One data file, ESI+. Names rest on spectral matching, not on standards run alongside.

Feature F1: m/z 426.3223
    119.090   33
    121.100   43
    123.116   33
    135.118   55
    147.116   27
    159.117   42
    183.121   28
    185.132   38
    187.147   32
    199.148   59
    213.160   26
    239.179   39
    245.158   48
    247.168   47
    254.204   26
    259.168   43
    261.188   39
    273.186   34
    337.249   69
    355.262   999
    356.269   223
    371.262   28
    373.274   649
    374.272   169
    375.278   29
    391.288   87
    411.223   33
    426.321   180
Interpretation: Putatively cholic acid (C24H40O5, [M+NH4]+): CC(CCC(=O)O)C1CCC2C3C(O)CC4CC(O)CCC4(C)C3CC(O)C12C. (Steroids and steroid derivatives). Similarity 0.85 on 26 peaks. Observed at 4.7 min.
Assigned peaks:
- 426.321 = C24H44NO5+ precursor
- 373.274 = C24H37O3+ (2 H2O + NH3 lost)
- 355.262 = C24H35O2+ (H9NO3 lost)
- 199.148 = C15H19+
- 185.132 = C14H17+
- 159.117 = C12H15+
- 147.116 = C11H15+

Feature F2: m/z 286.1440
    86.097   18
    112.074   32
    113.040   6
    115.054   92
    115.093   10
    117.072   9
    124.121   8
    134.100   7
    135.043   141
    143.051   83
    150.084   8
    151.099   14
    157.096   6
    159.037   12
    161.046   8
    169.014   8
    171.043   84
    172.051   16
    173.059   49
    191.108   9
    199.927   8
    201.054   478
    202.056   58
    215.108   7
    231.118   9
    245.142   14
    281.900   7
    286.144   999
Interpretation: C17H19NO3, seen as [M+H]+. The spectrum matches Piperine, O=C(C=CC=Cc1ccc2c(c1)OCO2)N1CCCCC1 (MSI level 2). Regioisomers cannot be ruled out by MS2. (Alkaloids and derivatives). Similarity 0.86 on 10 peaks. Observed at 4.9 min.
Assigned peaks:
- 286.144 = C17H20NO3+ precursor
- 201.054 = C12H9O3+ (C5H11N lost)
- 173.059 = C11H9O2+ (C6H11NO lost)
- 135.043 = C8H7O2+ (C9H13NO lost)
- 115.054 = C9H7+ (C8H13NO3 lost)

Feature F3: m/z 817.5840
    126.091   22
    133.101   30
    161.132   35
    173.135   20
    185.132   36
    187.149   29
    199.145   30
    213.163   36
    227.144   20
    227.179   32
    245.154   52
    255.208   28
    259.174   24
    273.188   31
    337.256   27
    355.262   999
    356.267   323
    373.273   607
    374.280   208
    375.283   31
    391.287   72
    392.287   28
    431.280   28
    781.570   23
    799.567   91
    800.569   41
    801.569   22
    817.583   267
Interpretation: Ion formula C48H81O10+; adduct and structure open. Likely class: Steroids and steroid derivatives. Observed at 4.6 min.
Assigned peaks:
- 817.583 = C48H81O10+ precursor
- 374.280 = C24H38O3+•
- 373.273 = C24H37O3+
- 355.262 = C24H35O2+

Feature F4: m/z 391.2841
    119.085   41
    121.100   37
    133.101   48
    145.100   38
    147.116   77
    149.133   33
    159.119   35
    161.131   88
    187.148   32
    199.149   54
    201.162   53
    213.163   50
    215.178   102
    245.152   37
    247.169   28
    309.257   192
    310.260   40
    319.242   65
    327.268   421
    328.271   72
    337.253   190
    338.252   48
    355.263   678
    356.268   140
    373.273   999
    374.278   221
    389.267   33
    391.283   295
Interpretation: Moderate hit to 12-Ketolithocholic acid, C12CCC3CC(O)CCC3(C)C1CC(=O)C1(C)C(C(C)CCC(=O)O)CCC21; C24H38O4 as [M+H]+. The formula is firmer than the structure. (Steroids and steroid derivatives). Observed at 4.9 min.
Assigned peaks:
- 391.283 = C24H39O4+ precursor
- 373.273 = C24H37O3+ (H2O lost)
- 355.263 = C24H35O2+ (2 H2O lost)
- 337.253 = C24H33O+ (3 H2O lost)
- 327.268 = C23H35O+ (CH2O2 + H2O lost)
- 319.242 = C24H31+ (H8O4 lost)
- 309.257 = C23H33+ (CH6O4 lost)
- 247.169 = C16H23O2+ (C8H16O2 lost)
- 245.152 = C16H21O2+ (C8H18O2 lost)
- 215.178 = C16H23+ (C8H16O4 lost)
- 213.163 = C16H21+ (C8H18O4 lost)
- 187.148 = C14H19+
- 161.131 = C12H17+
- 147.116 = C11H15+
- 145.100 = C11H13+
- 133.101 = C10H13+
- 121.100 = C9H13+
- 119.085 = C9H11+

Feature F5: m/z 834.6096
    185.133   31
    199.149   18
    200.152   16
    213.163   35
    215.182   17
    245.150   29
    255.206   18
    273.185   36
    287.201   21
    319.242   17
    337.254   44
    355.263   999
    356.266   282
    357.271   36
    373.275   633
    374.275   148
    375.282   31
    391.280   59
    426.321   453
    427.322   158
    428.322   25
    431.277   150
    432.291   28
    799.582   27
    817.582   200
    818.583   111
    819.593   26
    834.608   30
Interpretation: Ion formula C48H84NO10+; adduct and structure open. Likely class: Steroids and steroid derivatives. Observed at 4.6 min.
Assigned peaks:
- 834.608 = C48H84NO10+ precursor
- 817.582 = C48H81O10+ (NH3 lost)
- 431.277 = C26H39O5+
- 426.321 = C24H44NO5+
- 373.275 = C27H35N+•
- 355.263 = C24H35O2+

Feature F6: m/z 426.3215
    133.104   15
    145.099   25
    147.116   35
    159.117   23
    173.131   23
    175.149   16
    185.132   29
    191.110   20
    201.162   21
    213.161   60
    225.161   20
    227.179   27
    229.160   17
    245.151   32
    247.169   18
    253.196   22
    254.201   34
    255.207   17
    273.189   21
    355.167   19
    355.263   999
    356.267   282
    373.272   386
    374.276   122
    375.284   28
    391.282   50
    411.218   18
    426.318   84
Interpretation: Neutral formula C24H40O5 ([M+NH4]+); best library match cholic acid, SMILES CC(CCC(=O)O)C1CCC2C3C(O)CC4CC(O)CCC4(C)C3CC(O)C12C. Belongs to Lipids and lipid-like molecules / Steroids and steroid derivatives. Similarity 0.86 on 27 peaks. May be an in-source fragment of F5. Observed at 4.6 min.
Assigned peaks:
- 426.318 = C24H44NO5+ precursor
- 391.282 = C24H39O4+ (H2O + NH3 lost)
- 373.272 = C24H37O3+ (2 H2O + NH3 lost)
- 355.263 = C24H35O2+ (H9NO3 lost)
- 227.179 = C17H23+ (C7H21NO5 lost)
- 185.132 = C14H17+
- 173.131 = C13H17+
- 159.117 = C12H15+
- 147.116 = C11H15+

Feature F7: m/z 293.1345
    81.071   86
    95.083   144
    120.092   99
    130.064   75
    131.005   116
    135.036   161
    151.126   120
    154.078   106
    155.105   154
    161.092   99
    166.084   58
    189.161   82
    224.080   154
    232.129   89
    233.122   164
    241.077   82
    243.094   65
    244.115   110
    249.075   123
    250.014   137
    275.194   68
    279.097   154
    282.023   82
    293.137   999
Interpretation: No confident match or formula. Observed at 4.2 min.

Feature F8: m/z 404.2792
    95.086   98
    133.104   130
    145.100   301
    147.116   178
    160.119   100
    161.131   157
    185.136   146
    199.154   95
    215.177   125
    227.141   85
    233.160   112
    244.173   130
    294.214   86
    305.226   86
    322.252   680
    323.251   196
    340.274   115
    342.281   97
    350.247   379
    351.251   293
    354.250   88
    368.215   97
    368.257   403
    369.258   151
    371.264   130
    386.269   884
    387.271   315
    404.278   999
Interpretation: Ion formula C24H38NO4+; adduct and structure open. Likely class: Steroids and steroid derivatives. Observed at 4.9 min.
Assigned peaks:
- 404.278 = C24H38NO4+ precursor
- 386.269 = C24H36NO3+ (H2O lost)
- 368.257 = C24H34NO2+ (2 H2O lost)
- 351.251 = C21H35O4+ (C3H3N lost)
- 350.247 = C24H32NO+ (3 H2O lost)
- 322.252 = C23H32N+ (CH6O4 lost)
- 305.226 = C23H29+ (CH9NO4 lost)
- 147.116 = C11H15+
- 145.100 = C11H13+
- 95.086 = C7H11+

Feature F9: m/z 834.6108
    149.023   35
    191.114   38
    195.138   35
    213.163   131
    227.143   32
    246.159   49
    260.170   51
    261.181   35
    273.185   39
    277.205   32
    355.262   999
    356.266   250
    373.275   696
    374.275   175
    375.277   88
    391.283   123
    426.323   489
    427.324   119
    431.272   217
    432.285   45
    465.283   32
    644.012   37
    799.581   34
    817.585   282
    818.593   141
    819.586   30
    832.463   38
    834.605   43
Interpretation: Ion formula C48H84NO10+; adduct and structure open. Likely class: Steroids and steroid derivatives. Observed at 4.7 min.
Assigned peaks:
- 834.605 = C48H84NO10+ precursor
- 431.272 = C33H35+
- 391.283 = C24H39O4+
- 373.275 = C27H35N+•
- 355.262 = C24H35O2+
- 213.163 = C16H21+

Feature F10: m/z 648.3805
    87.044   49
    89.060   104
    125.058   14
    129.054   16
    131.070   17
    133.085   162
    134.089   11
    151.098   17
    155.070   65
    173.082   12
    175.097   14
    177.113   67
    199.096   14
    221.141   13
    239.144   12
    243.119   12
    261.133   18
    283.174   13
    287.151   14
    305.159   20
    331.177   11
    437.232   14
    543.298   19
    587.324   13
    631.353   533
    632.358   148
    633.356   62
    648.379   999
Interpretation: C28H58NO15+; most likely C28H54O15 as [M+NH4]+. No structure assigned. Observed at 2.9 min.
Ranked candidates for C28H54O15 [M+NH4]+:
- OCCOCCOCCOCCOCCOCCOC1COC2C(OCCOCCOCCOCCOCCO)COC12 (in silico) 8%
- O=C(O)CCCCC(=O)OCCOCCOCCOCCOCCOCCOCCOCCOCCOCCOCCO 5%
- something else 87%
Assigned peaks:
- 648.379 = C28H58NO15+ precursor
- 631.353 = C28H55O15+ (NH3 lost)
- 155.070 = C8H11O3+
- 133.085 = C6H13O3+
- 89.060 = C4H9O2+
- 87.044 = C4H7O2+

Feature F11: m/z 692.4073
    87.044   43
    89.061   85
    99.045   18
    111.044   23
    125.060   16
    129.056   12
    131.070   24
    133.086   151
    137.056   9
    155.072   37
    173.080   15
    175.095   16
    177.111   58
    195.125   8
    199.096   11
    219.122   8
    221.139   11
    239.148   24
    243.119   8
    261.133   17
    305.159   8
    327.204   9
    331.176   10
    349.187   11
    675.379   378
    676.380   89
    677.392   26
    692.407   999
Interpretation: C30H62NO16+; most likely C30H58O16 as [M+NH4]+. No structure assigned. Observed at 3.0 min.
Ranked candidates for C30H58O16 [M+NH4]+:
- OCCOCCOCCOCCOCCOCCOC1COC2C(OCCOCCOCCOCCOCCOCCO)COC12 (in silico) 8%
- O=C(O)CCCCC(=O)OCCOCCOCCOCCOCCOCCOCCOCCOCCOCCOCCOCCO 4%
- O=C(CCCCC(=O)OCCOCCOCCOCCOCCOCCO)OCCOCCOCCOCCOCCOCCO (in silico) 3%
- something else 85%
Assigned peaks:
- 692.407 = C30H62NO16+ precursor
- 675.379 = C30H59O16+ (NH3 lost)
- 261.133 = C12H21O6+
- 239.148 = C10H23O6+
- 175.095 = C8H15O4+
- 133.086 = C6H13O3+
- 131.070 = C6H11O3+
- 125.060 = C7H9O2+
- 111.044 = C6H7O2+
- 87.044 = C4H7O2+

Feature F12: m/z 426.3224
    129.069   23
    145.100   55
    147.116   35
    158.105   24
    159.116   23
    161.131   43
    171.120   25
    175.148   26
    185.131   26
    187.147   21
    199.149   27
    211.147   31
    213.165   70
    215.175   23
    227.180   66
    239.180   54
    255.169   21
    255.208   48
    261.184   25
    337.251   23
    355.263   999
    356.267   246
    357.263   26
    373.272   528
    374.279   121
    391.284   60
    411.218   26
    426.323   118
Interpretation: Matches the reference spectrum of cholic acid. Formula C24H40O5, ion [M+NH4]+, structure CC(CCC(=O)O)C1CCC2C3C(O)CC4CC(O)CCC4(C)C3CC(O)C12C. Stereochemistry is not determined. Class: Lipids and lipid-like molecules / Steroids and steroid derivatives. May be an in-source fragment of F9. Observed at 4.6 min.
Assigned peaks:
- 426.323 = C24H44NO5+ precursor
- 391.284 = C24H39O4+ (H2O + NH3 lost)
- 374.279 = C24H38O3+•
- 373.272 = C24H37O3+ (2 H2O + NH3 lost)
- 355.263 = C24H35O2+ (H9NO3 lost)
- 337.251 = C24H33O+ (H11NO4 lost)
- 159.116 = C12H15+
- 147.116 = C11H15+
- 145.100 = C11H13+

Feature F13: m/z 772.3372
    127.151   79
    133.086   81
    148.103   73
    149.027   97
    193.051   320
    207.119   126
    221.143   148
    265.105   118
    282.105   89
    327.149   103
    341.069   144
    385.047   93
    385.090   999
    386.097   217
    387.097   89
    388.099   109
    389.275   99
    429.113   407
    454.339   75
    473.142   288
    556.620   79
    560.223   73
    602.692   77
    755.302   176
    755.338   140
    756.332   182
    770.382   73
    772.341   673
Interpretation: Unknown. Observed at 4.4 min.

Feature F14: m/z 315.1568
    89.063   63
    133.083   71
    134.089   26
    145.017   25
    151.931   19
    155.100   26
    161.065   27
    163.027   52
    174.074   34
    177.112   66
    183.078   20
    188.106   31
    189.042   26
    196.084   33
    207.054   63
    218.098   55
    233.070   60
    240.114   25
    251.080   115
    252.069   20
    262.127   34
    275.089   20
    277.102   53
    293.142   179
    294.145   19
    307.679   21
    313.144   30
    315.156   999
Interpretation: No confident match or formula. Observed at 2.9 min.

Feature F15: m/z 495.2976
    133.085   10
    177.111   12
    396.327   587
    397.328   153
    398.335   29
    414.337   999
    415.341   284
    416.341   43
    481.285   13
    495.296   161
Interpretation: Not annotated. Observed at 3.7 min.

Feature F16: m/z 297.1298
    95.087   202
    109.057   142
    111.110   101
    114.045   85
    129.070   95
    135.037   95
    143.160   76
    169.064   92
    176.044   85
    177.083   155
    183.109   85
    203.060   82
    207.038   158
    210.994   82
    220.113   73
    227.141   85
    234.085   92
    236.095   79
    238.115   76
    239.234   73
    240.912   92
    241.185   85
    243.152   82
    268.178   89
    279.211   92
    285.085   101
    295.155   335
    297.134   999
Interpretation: No annotation. Observed at 4.3 min.

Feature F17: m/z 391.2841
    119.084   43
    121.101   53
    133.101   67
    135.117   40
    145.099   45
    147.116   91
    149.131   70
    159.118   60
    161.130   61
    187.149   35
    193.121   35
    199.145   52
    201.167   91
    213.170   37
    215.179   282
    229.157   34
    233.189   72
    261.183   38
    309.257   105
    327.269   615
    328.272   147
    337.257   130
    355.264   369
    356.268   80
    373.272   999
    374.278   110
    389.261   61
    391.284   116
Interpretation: Tentative: 12-Ketolithocholic acid (C24H38O4, [M+H]+), CC(CCC(=O)O)C1CCC2C3CCC4CC(O)CCC4(C)C3CC(=O)C12C, or a close isomer. Class: Lipids and lipid-like molecules > Steroids and steroid derivatives. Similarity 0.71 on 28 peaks. Observed at 4.8 min.
Assigned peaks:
- 391.284 = C24H39O4+ precursor
- 373.272 = C24H37O3+ (H2O lost)
- 355.264 = C24H35O2+ (2 H2O lost)
- 327.269 = C23H35O+ (CH2O2 + H2O lost)
- 309.257 = C23H33+ (CH6O4 lost)
- 261.183 = C17H25O2+ (C7H14O2 lost)
- 229.157 = C16H21O+ (C8H18O3 lost)
- 215.179 = C16H23+ (C8H16O4 lost)
- 149.131 = C11H17+
- 147.116 = C11H15+
- 135.117 = C10H15+
- 133.101 = C10H13+
- 121.101 = C9H13+
- 119.084 = C9H11+

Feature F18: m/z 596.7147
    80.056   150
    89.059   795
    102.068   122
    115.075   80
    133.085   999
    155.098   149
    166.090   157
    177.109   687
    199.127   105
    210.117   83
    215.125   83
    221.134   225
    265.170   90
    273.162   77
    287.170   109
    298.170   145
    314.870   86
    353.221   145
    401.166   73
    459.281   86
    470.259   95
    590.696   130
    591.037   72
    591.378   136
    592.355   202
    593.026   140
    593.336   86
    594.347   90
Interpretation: No confident match or formula. Observed at 3.9 min.

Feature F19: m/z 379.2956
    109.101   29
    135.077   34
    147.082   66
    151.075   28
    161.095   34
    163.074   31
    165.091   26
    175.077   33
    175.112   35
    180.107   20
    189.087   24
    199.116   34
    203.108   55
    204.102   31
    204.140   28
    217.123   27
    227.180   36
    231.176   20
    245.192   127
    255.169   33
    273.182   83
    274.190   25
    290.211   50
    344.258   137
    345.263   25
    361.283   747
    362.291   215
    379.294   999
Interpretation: C22H39N2O3+; most likely C22H38N2O3 as [M+H]+. No structure assigned. Observed at 4.4 min.
Assigned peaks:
- 379.294 = C22H39N2O3+ precursor
- 362.291 = C22H38N2O2+•
- 361.283 = C22H37N2O2+ (H2O lost)
- 344.258 = C22H34NO2+ (H2O + NH3 lost)
- 290.211 = C18H28NO2+ (C4H11NO lost)
- 255.169 = C13H23N2O3+ (C9H16 lost)
- 204.102 = C12H14NO2+ (C10H25NO lost)
- 175.112 = C12H15O+
- 163.074 = C10H11O2+
- 161.095 = C11H13O+

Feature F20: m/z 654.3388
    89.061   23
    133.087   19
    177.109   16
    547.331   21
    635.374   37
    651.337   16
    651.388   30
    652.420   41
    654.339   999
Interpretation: No confident match or formula. Observed at 2.9 min.

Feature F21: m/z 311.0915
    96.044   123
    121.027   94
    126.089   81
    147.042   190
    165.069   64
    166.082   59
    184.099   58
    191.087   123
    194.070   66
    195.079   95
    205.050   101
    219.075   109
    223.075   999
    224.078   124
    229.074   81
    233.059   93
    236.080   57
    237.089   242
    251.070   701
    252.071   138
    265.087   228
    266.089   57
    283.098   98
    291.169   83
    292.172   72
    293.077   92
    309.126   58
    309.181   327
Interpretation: Ion formula C18H15O5+; adduct and structure open. Observed at 3.1 min.
Assigned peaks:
- 251.070 = C16H11O3+ (C2H4O2 lost)
- 233.059 = C16H9O2+ (C2H6O3 lost)
- 223.075 = C15H11O2+ (C3H4O3 lost)
- 205.050 = C11H9O4+ (C7H6O lost)
- 195.079 = C14H11O+ (C4H4O4 lost)
- 165.069 = C13H9+ (C5H6O5 lost)

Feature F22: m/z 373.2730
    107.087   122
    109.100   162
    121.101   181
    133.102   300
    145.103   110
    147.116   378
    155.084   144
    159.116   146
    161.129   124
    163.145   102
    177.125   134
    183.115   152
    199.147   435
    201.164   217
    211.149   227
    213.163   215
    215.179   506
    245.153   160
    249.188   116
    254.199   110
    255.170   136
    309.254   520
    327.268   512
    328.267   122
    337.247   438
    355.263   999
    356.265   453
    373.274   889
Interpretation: Ion formula C24H37O3+; adduct and structure open. Likely class: Steroids and steroid derivatives. Observed at 4.9 min.
Assigned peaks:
- 373.274 = C24H37O3+ precursor
- 355.263 = C24H35O2+ (H2O lost)
- 327.268 = C23H35O+ (CH2O2 lost)
- 245.153 = C16H21O2+ (C8H16O lost)
- 215.179 = C16H23+ (C8H14O3 lost)
- 213.163 = C16H21+ (C8H16O3 lost)
- 211.149 = C16H19+ (C8H18O3 lost)
- 201.164 = C15H21+ (C9H16O3 lost)
- 199.147 = C15H19+ (C9H18O3 lost)
- 159.116 = C12H15+
- 147.116 = C11H15+
- 133.102 = C10H13+
- 121.101 = C9H13+
- 109.100 = C8H13+

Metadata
Sample origin: Homo sapiens
Instrument: maXis impact HD
Study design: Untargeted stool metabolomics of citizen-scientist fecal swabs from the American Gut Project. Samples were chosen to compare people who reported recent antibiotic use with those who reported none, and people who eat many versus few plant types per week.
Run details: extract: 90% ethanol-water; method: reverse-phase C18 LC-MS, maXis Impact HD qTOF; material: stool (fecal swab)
Data set: American Gut Phase 1 - Metabolomics
Repository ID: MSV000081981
